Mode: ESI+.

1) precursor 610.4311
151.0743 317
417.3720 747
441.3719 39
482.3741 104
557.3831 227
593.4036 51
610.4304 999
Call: Ion C34H60NO8+, likely [M+NH4]+ of C34H56O8; structure open. Class: Prenol lipids. RT = 3.0 min.
Fragment ions: 610.4304 C34H60NO8+ (precursor); 593.4036 C34H57O8+ (NH3 lost); 557.3831 C34H53O6+ (2 H2O + NH3 lost); 482.3741 C32H50O3+•; 441.3719 C30H49O2+ (C4H11NO6 lost); 417.3720 C28H49O2+ (C6H11NO6 lost); 151.0743 C9H11O2+
Chance of each structure for C34H56O8 [M+NH4]+: Cc1c(OC2OC(C(=O)O)C(O)C(O)C2O)cc2c(c1C)OC(C)(CCCC(C)CCCC(C)CCCC(C)C)CC2 (in silico), p=19%; other, p=81%

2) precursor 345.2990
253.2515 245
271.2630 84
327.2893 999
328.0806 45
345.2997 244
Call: Composition C20H41O4+; not identified further. Class: Glycerolipids. RT = 3.1 min.
Fragment ions: 345.2997 C20H41O4+ (precursor); 327.2893 C20H39O3+ (H2O lost); 271.2630 C17H35O2+ (C3H6O2 lost); 253.2515 C17H33O+ (C3H8O3 lost)

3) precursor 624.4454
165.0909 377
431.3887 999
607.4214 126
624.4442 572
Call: Ion C35H62NO8+, likely [M+NH4]+ of C35H58O8; structure open. RT = 3.2 min.
Fragment ions: 624.4442 C35H62NO8+ (precursor); 607.4214 C35H59O8+ (NH3 lost); 431.3887 C29H51O2+ (C6H11NO6 lost); 165.0909 C10H13O2+
Chance of each structure for C35H58O8 [M+NH4]+: Cc1c(C)c2c(c(C)c1OC1OC(C(=O)O)C(O)C(O)C1O)CCC(C)(CCCC(C)CCCC(C)CCCC(C)C)O2 (in silico), p=23%; other, p=77%

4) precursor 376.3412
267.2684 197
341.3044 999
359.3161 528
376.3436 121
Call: Ion C21H46NO4+, likely [M+NH4]+ of C21H42O4; structure open. Class: Glycerolipids. RT = 3.7 min.
Fragment ions: 376.3436 C21H46NO4+ (precursor); 359.3161 C21H43O4+ (NH3 lost); 341.3044 C21H41O3+ (H2O + NH3 lost); 267.2684 C18H35O+ (C3H11NO3 lost)

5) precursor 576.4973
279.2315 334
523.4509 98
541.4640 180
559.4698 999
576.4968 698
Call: Ion C36H66NO4+, likely [M+NH4]+ of C36H62O4; structure open. RT = 3.8 min.
Fragment ions: 576.4968 C36H66NO4+ (precursor); 559.4698 C36H63O4+ (NH3 lost); 541.4640 C36H61O3+ (H2O + NH3 lost); 523.4509 C36H59O2+ (2 H2O + NH3 lost); 279.2315 C18H31O2+

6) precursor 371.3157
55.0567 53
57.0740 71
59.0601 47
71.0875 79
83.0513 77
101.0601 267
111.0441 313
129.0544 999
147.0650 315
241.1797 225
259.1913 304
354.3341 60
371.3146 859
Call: Putatively Di(2-ethylhexyl) adipate (C22H42O4, [M+H]+): CCCCC(CC)COC(=O)CCCCC(=O)OCC(CC)CCCC No standard was run, so an isomer is possible. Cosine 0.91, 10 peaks. RT = 4.2 min.
Fragment ions: 371.3146 C22H43O4+ (precursor); 259.1913 C14H27O4+ (piece *OC(=O)CCCCC(=O)OCC(CC)CCCC); 241.1797 C14H25O3+ (piece *C(=O)CCCCC(=O)OCC(CC)CCCC); 147.0650 C6H11O4+; 129.0544 C6H9O3+; 111.0441 C6H7O2+; 101.0601 C5H9O2+

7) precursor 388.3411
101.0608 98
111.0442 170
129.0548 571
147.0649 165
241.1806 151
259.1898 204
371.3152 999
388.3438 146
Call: Composition C22H46NO4+; not identified further. Class: Fatty Acyls. RT = 4.2 min.
Fragment ions: 388.3438 C22H46NO4+ (precursor); 371.3152 C22H43O4+ (NH3 lost); 259.1898 C14H27O4+ (C8H19N lost); 147.0649 C6H11O4+; 129.0548 C6H9O3+; 111.0442 C6H7O2+

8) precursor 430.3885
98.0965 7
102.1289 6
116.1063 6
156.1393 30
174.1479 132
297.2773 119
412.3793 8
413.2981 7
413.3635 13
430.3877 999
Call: Composition C25H52NO4+; not identified further. Class: Fatty Acyls. RT = 4.3 min.
Fragment ions: 430.3877 C25H52NO4+ (precursor); 413.3635 C25H49O4+ (NH3 lost); 412.3793 C25H50NO3+ (H2O lost); 297.2773 C19H37O2+ (C6H15NO2 lost); 174.1479 C9H20NO2+; 116.1063 C6H14NO+; 98.0965 C6H12N+

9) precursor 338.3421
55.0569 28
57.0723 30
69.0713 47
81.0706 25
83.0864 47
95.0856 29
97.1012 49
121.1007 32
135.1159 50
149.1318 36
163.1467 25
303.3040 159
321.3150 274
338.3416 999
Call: Composition C22H44NO+; not identified further. Class: Fatty Acyls. RT = 4.5 min.
Fragment ions: 338.3416 C22H44NO+ (precursor); 321.3150 C22H41O+ (NH3 lost); 303.3040 C22H39+ (H2O + NH3 lost); 149.1318 C11H17+ (C11H27NO lost); 135.1159 C10H15+; 121.1007 C9H13+; 97.1012 C7H13+; 95.0856 C7H11+; 83.0864 C6H11+; 81.0706 C6H9+

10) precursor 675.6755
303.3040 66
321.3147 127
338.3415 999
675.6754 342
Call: Composition C44H87N2O2+; not identified further. RT = 4.5 min.
Fragment ions: 675.6754 C44H87N2O2+ (precursor); 338.3415 C22H44NO+; 321.3147 C22H41O+; 303.3040 C22H39+

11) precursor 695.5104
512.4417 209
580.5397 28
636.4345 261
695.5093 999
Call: Ion C37H73N2NaO6P+, likely [M+Na]+ of C37H73N2O6P; structure open. Class: Sphingolipids. RT = 4.5 min.
Fragment ions: 695.5093 C37H73N2NaO6P+ (precursor); 636.4345 C34H64NNaO6P+ (C3H9N lost); 512.4417 C32H59NNaO2+ (C5H14NO4P lost)

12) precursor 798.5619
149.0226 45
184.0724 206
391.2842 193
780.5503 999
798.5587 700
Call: Ion C44H81NO9P+, likely [M+H]+ of C44H80NO9P; structure open. RT = 4.5 min.
Fragment ions: 798.5587 C44H81NO9P+ (precursor); 780.5503 C44H79NO8P+ (H2O lost); 391.2842 C24H39O4+; 184.0724 C5H15NO4P+; 149.0226 C8H5O3+

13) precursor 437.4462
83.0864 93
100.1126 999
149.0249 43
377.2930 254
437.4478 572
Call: Ion C28H57N2O+, likely [M+H]+ of C28H56N2O; structure open. RT = 4.5 min.
Fragment ions: 437.4478 C28H57N2O+ (precursor); 100.1126 C6H14N+; 83.0864 C6H11+

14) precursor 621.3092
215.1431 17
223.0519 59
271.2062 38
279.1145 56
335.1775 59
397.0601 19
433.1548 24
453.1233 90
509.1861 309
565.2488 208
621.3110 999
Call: Ion C33H51O7P2+, likely [M+H]+ of C33H50O7P2; structure open. Class: Benzene and substituted derivatives. RT = 4.9 min.
Fragment ions: 621.3110 C33H51O7P2+ (precursor); 565.2488 C29H43O7P2+ (C4H8 lost); 509.1861 C25H35O7P2+ (C8H16 lost); 453.1233 C21H27O7P2+ (C12H24 lost); 433.1548 C19H31O7P2+ (C14H20 lost); 397.0601 C17H19O7P2+; 279.1145 C15H20O3P+; 271.2062 C19H27O+; 223.0519 C11H12O3P+; 215.1431 C15H19O+
Chance of each structure for C33H50O7P2 [M+H]+: CC(C)(C)c1ccc(OP2OCC3(CO2)COP(=O)(Oc2ccc(C(C)(C)C)cc2C(C)(C)C)OC3)c(C(C)(C)C)c1, p=30%; CC(C)(C)c1ccc(OP2(=O)OCC3(CO2)COP(=O)(c2ccc(C(C)(C)C)cc2C(C)(C)C)OC3)c(C(C)(C)C)c1 (in silico), p=4%; other, p=66%

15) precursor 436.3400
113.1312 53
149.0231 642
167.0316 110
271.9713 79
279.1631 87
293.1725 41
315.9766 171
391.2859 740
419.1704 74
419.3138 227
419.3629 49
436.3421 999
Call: Ion C26H46NO4+, likely [M+NH4]+ of C26H42O4; structure open. Class: Benzene and substituted derivatives. RT = 5.0 min.
Fragment ions: 436.3421 C26H46NO4+ (precursor); 419.3138 C26H43O4+ (NH3 lost); 391.2859 C24H39O4+ (C2H7N lost); 293.1725 C17H25O4+ (C9H21N lost); 149.0231 C8H5O3+; 113.1312 C8H17+

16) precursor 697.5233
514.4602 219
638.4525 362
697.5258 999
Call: Lipid SM 32:1;O2 (C37H75N2O6P, [M+Na]+); chains and positions are not fixed. RT = 5.1 min.
Fragment ions: 697.5258 C37H75N2NaO6P+ (precursor); 638.4525 C34H66NNaO6P+ (C3H9N lost)

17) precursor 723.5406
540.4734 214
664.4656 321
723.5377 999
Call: Ion C39H77N2NaO6P+, likely [M+Na]+ of C39H77N2O6P; structure open. Class: Sphingolipids. RT = 5.2 min.
Fragment ions: 723.5377 C39H77N2NaO6P+ (precursor); 664.4656 C36H68NNaO6P+ (C3H9N lost)

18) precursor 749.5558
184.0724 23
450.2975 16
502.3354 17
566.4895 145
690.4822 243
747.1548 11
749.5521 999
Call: Ion C41H79N2NaO6P+, likely [M+Na]+ of C41H79N2O6P; structure open. Class: Sphingolipids. RT = 5.5 min.
Fragment ions: 749.5521 C41H79N2NaO6P+ (precursor); 690.4822 C38H70NNaO6P+ (C3H9N lost)

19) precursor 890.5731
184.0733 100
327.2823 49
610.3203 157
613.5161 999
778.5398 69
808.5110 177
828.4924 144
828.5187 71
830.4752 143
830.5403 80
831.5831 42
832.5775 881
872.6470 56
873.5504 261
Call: Composition C46H85NO13P+; not identified further. Class: Glycerophospholipids. RT = 5.7 min.
Fragment ions: 873.5504 C46H82O13P+ (NH3 lost); 808.5110 C44H75NO10P+ (C2H10O3 lost); 613.5161 C40H69O4+; 184.0733 C5H15NO4P+

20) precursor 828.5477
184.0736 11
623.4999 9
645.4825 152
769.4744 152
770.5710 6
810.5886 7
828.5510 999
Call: Ion C46H80NNaO8P+, likely [M+Na]+ of C46H80NO8P; structure open. Class: Glycerophospholipids. RT = 5.9 min.
Fragment ions: 828.5510 C46H80NNaO8P+ (precursor); 769.4744 C43H71NaO8P+ (C3H9N lost)

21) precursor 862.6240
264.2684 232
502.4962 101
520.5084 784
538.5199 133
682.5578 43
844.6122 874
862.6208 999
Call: Hex2Cer 18:1;O2/16:0, C46H87NO13, [M+H]+ (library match). RT = 5.9 min.
Fragment ions: 862.6208 C46H88NO13+ (precursor); 844.6122 C46H86NO12+ (H2O lost); 682.5578 C40H76NO7+ (C6H12O6 lost); 538.5199 C34H68NO3+; 520.5084 C34H66NO2+; 502.4962 C34H64NO+; 264.2684 C18H34N+

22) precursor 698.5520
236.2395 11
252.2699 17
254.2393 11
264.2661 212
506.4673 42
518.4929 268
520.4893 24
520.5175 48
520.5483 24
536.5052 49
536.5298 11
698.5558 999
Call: Level 3: HexCer 18:1;O2/16:1 | C40H75NO8 | [M+H]+. RT = 6.0 min.
Fragment ions: 698.5558 C40H76NO8+ (precursor); 536.5052 C34H66NO3+ (C6H10O5 lost); 520.4893 C37H62N+ (C3H14O8 lost); 518.4929 C34H64NO2+ (C6H12O6 lost); 252.2699 C17H34N+

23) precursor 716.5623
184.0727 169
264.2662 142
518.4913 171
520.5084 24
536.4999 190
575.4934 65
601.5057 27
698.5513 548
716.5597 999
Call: Best formula C40H77NO9 as [M+H]+; not identified further. RT = 6.0 min.
Fragment ions: 716.5597 C40H78NO9+ (precursor); 698.5513 C40H76NO8+ (H2O lost); 536.4999 C34H66NO3+ (C6H12O6 lost); 520.5084 C34H66NO2+ (C6H12O7 lost); 518.4913 C34H64NO2+ (C6H14O7 lost); 184.0727 C9H12O4+•

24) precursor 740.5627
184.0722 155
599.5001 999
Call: Composition C42H79NO7P+; not identified further. RT = 6.0 min.
Fragment ions: 599.5001 C39H67O4+ (C3H12NO3P lost); 184.0722 C5H15NO4P+

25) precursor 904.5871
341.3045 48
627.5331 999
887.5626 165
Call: Ion C47H87NO13P+, likely [M+NH4]+ of C47H83O13P; structure open. RT = 6.0 min.
Fragment ions: 887.5626 C47H84O13P+ (NH3 lost); 627.5331 C41H71O4+; 341.3045 C21H41O3+

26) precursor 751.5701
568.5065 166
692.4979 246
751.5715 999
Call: Lipid SM 36:2;O2 (C41H81N2O6P, [M+Na]+); chains and positions are not fixed. RT = 6.0 min.
Fragment ions: 751.5715 C41H81N2NaO6P+ (precursor); 692.4979 C38H72NNaO6P+ (C3H9N lost)

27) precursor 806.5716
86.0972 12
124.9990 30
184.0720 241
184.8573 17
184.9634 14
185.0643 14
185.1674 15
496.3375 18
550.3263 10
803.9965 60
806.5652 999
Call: Level 3: PC 38:6 | C46H80NO8P | [M+H]+. RT = 6.1 min.
Fragment ions: 806.5652 C46H81NO8P+ (precursor); 550.3263 C30H49NO6P+; 496.3375 C24H51NO7P+; 184.0720 C5H15NO4P+; 124.9990 C2H6O4P+; 86.0972 C5H12N+

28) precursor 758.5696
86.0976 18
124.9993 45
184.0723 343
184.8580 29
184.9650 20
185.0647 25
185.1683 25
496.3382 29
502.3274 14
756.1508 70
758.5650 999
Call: PC 34:2, C42H80NO8P, [M+H]+; phosphatidylcholine by its class-specific fragments. RT = 6.1 min.
Fragment ions: 758.5650 C42H81NO8P+ (precursor); 502.3274 C26H49NO6P+; 496.3382 C24H51NO7P+; 184.0723 C5H15NO4P+; 124.9993 C2H6O4P+

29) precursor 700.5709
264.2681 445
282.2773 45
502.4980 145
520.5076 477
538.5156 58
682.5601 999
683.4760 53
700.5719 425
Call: [M+H]+ of HexCer 18:1;O2/16:0, C40H77NO8 (rule-based lipid annotation). RT = 6.2 min.
Fragment ions: 700.5719 C40H78NO8+ (precursor); 682.5601 C40H76NO7+ (H2O lost); 538.5156 C34H68NO3+ (C6H10O5 lost); 520.5076 C34H66NO2+ (C6H12O6 lost); 502.4980 C34H64NO+ (C6H14O7 lost); 282.2773 C18H36NO+; 264.2681 C18H34N+

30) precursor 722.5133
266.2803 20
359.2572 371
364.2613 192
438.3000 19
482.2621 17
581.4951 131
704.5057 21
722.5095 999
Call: Ion C41H73NO7P+, likely [M+H]+ of C41H72NO7P; structure open. Class: Glycerophospholipids. RT = 6.3 min.
Fragment ions: 722.5095 C41H73NO7P+ (precursor); 581.4951 C39H65O3+ (C2H8NO4P lost); 438.3000 C21H45NO6P+; 359.2572 C23H35O3+

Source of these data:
Species named by the depositors: Homo sapiens
Project: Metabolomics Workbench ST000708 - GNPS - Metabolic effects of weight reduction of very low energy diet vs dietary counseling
